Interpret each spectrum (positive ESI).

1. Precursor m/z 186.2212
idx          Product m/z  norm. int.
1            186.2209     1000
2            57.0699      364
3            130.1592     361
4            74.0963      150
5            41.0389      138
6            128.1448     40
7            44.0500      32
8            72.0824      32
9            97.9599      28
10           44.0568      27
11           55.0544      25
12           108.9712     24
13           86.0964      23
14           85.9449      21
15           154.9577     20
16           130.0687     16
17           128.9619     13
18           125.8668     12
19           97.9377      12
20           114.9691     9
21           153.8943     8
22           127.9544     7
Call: Main product ions: 130.1592 C8H20N+, 57.0699 C4H9+. Composition C12H28N+; not identified further. Class: Organonitrogen compounds. (p = 1.00).

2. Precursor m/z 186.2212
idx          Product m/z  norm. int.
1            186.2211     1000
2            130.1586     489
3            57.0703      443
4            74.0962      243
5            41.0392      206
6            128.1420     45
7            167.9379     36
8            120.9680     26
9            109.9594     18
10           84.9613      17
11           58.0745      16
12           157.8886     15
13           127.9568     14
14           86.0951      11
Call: Composition C12H28N+; not identified further. Class: Organonitrogen compounds. (p = 1.00).

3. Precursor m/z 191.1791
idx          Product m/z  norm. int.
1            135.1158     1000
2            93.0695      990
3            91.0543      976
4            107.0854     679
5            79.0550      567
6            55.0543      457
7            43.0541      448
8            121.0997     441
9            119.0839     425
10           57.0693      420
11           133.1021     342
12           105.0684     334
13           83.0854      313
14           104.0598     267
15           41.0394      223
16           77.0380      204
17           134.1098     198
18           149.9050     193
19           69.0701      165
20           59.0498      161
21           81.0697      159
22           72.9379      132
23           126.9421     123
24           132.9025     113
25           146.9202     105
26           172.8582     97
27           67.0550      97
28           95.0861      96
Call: Assigned ions: 135.1158 C10H15+, 93.0695 C7H9+. Composition C14H23+; not identified further. (p = 1.00).

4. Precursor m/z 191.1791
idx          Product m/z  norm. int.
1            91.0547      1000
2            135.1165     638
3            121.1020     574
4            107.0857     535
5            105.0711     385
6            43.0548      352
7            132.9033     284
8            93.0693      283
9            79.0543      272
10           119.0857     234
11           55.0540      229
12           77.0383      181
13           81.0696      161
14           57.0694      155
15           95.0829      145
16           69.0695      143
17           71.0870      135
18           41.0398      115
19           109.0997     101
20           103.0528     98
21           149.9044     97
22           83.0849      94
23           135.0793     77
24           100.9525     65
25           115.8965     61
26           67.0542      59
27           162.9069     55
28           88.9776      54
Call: Fragments: 135.1165 C10H15+, 107.0857 C8H11+, 91.0547 C7H7+, 43.0548 C3H7+. Composition C14H23+; not identified further. (p = 1.00).

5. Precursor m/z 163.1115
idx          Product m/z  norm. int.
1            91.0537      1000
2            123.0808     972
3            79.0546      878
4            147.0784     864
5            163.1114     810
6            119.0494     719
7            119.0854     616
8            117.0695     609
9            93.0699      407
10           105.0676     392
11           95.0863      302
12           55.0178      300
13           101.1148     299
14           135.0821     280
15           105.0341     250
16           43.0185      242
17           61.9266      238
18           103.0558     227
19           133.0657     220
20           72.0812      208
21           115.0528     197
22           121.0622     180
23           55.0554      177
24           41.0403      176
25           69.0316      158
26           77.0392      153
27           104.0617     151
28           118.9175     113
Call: Composition C11H15O+; not identified further. (p = 1.00).
Candidates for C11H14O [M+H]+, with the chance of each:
  4'-Isopropylacetophenone, CC(=O)c1ccc(C(C)C)cc1, p=0.12
  not listed, p=0.88

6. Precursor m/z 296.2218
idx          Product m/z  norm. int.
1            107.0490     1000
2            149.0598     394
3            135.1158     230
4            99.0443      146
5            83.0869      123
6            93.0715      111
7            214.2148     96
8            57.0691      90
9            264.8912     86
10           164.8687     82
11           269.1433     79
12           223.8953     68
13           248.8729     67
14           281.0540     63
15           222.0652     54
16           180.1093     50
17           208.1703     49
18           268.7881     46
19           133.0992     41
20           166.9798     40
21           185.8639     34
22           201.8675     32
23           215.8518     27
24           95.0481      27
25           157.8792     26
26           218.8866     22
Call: Fragment formulas: 149.0598 C9H9O2+, 135.1158 C10H15+, 107.0490 C7H7O+. Composition C17H30NO3+; not identified further. (p = 0.98).

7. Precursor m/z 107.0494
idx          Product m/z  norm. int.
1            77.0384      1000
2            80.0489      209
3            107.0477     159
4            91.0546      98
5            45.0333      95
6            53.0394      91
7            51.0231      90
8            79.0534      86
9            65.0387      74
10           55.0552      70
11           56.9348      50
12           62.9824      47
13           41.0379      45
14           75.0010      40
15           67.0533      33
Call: Fragments: 77.0384 C6H5+, 53.0394 C4H5+. Composition C7H7O+; not identified further. (p = 1.00).

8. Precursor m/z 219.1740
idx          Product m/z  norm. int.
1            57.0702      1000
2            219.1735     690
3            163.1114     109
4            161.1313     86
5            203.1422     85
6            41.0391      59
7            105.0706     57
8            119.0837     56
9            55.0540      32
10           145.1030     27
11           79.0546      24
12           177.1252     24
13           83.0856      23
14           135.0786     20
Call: Fragments: 163.1114 C11H15O+, 161.1313 C12H17+, 57.0702 C4H9+. Composition C15H23O+; not identified further. (p = 1.00).
Candidates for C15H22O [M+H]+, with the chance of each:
  C=C1C=C(C(C)(C)C)C(=O)C(C(C)(C)C)=C1, p=0.17
  3,5-Di-tert-butylbenzaldehyde, CC(C)(C)c1cc(C=O)cc(C(C)(C)C)c1, p=0.05
  not listed, p=0.78

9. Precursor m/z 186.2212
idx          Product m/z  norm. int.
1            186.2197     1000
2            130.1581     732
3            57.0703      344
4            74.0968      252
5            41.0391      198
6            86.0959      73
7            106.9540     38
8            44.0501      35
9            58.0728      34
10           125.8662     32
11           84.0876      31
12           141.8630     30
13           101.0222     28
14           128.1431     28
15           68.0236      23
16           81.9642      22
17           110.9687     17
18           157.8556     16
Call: Main product ions: 130.1581 C8H20N+, 86.0959 C5H12N+, 74.0968 C4H12N+, 57.0703 C4H9+, 44.0501 C2H6N+, 41.0391 C3H5+. Composition C12H28N+; not identified further. Class: Organonitrogen compounds. (p = 1.00).

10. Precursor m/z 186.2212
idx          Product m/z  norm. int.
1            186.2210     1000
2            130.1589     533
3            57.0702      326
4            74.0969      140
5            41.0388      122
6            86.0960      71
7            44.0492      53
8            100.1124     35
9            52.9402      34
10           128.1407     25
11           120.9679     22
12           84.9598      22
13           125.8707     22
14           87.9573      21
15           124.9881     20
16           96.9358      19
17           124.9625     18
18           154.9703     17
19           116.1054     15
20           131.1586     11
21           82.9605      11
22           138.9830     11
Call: Fragment formulas: 130.1589 C8H20N+, 74.0969 C4H12N+, 57.0702 C4H9+, 41.0388 C3H5+. Composition C12H28N+; not identified further. Class: Organonitrogen compounds. (p = 1.00).

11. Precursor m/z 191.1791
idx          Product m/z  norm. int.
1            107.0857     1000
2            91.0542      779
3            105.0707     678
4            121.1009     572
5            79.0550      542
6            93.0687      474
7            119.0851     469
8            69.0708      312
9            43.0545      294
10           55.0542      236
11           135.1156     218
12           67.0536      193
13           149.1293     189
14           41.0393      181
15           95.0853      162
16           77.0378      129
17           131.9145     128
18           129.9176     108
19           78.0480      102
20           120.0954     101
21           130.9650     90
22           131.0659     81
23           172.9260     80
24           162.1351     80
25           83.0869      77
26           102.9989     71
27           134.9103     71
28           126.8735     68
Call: Main product ions: 121.1009 C9H13+, 107.0857 C8H11+, 91.0542 C7H7+. Composition C14H23+; not identified further. (p = 1.00).

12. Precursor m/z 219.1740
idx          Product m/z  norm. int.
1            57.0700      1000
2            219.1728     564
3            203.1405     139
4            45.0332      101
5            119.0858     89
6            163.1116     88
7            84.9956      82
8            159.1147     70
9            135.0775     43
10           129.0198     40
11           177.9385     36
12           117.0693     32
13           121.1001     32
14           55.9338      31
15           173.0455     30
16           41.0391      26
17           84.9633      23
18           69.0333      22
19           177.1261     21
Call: Peaks explained: 163.1116 C11H15O+, 119.0858 C9H11+, 57.0700 C4H9+, 45.0332 C2H5O+. Composition C15H23O+; not identified further. (p = 1.00).
Candidates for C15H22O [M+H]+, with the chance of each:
  C=C1C=C(C(C)(C)C)C(=O)C(C(C)(C)C)=C1, p=0.17
  3,5-Di-tert-butylbenzaldehyde, CC(C)(C)c1cc(C=O)cc(C(C)(C)C)c1, p=0.05
  not listed, p=0.78

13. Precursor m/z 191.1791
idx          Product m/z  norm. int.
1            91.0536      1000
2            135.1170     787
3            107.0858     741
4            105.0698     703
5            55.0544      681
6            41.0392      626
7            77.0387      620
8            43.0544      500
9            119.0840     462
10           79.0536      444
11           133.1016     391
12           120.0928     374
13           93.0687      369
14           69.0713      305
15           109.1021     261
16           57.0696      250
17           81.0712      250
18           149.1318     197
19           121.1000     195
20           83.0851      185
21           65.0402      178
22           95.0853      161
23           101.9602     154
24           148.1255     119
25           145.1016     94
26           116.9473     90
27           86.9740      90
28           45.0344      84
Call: Fragments: 135.1170 C10H15+, 107.0858 C8H11+, 91.0536 C7H7+. Composition C14H23+; not identified further. (p = 1.00).

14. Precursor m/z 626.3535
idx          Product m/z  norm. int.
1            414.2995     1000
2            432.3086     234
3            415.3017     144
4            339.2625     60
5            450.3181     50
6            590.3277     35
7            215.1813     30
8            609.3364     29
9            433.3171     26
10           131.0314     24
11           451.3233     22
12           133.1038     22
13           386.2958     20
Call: Main product ions: 432.3086 C26H42NO4+, 414.2995 C26H40NO3+. Likely formula C32H51NO11 ([M+H]+, ion C32H52NO11+). Class: Steroids and steroid derivatives. (p = 0.92).
Candidates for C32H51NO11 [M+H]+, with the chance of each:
  Glycochenodeoxycholic acid 3-glucuronide, CC(CCC(=O)NCC(=O)O)C1CCC2C3C(O)CC4CC(OC5OC(C(=O)O)C(O)C(O)C5O)CCC4(C)C3CCC12C, p=0.14
  CC(CCC(=O)NCC(=O)O)C1CCC2C3CCC4CC(OC5OC(C(=O)O)C(O)C(O)C5O)CCC4(C)C3CC(O)C12C (in silico), p=0.08
  not listed, p=0.78

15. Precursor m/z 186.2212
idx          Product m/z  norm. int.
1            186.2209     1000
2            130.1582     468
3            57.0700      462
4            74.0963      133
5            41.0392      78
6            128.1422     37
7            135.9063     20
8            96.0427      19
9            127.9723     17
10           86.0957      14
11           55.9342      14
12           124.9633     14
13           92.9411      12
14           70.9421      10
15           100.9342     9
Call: Fragment formulas: 130.1582 C8H20N+, 74.0963 C4H12N+, 57.0700 C4H9+. Composition C12H28N+; not identified further. Class: Organonitrogen compounds. (p = 1.00).

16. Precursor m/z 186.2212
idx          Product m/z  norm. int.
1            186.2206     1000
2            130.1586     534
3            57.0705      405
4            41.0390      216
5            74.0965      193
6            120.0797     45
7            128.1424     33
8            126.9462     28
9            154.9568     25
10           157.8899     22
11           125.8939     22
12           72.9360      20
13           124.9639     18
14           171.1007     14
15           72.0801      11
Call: Fragment formulas: 130.1586 C8H20N+, 57.0705 C4H9+, 41.0390 C3H5+. Composition C12H28N+; not identified further. Class: Organonitrogen compounds. (p = 1.00).

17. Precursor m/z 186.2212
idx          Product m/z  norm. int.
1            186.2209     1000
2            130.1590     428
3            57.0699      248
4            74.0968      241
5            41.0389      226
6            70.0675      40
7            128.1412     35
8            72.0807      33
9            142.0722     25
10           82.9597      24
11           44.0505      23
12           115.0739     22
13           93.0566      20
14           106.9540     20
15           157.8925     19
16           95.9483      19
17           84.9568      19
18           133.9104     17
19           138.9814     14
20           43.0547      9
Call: Assigned ions: 130.1590 C8H20N+, 74.0968 C4H12N+, 57.0699 C4H9+, 41.0389 C3H5+. Composition C12H28N+; not identified further. Class: Organonitrogen compounds. (p = 1.00).

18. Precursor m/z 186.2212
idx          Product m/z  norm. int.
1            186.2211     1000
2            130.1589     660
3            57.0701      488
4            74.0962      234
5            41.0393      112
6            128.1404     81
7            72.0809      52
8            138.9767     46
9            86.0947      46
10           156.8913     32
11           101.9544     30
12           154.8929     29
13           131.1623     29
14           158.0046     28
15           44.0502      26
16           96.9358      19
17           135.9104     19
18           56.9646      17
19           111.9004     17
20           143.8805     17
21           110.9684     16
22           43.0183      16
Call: Main product ions: 130.1589 C8H20N+, 57.0701 C4H9+. Composition C12H28N+; not identified further. Class: Organonitrogen compounds. (p = 1.00).

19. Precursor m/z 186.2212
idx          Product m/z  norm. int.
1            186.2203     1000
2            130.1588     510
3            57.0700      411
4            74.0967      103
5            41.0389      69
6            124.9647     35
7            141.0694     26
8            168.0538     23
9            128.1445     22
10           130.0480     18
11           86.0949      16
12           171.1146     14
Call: Composition C12H28N+; not identified further. Class: Organonitrogen compounds. (p = 1.00).

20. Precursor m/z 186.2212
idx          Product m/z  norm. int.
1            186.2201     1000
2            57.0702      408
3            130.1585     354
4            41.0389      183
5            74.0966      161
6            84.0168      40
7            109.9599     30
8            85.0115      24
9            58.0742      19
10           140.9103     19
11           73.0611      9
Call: Assigned ions: 130.1585 C8H20N+, 74.0966 C4H12N+, 57.0702 C4H9+, 41.0389 C3H5+. Composition C12H28N+; not identified further. Class: Organonitrogen compounds. (p = 1.00).

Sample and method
Sample origin: Homo sapiens
Mass spectrometer: 6545 Q-TOF LC/MS
Dataset: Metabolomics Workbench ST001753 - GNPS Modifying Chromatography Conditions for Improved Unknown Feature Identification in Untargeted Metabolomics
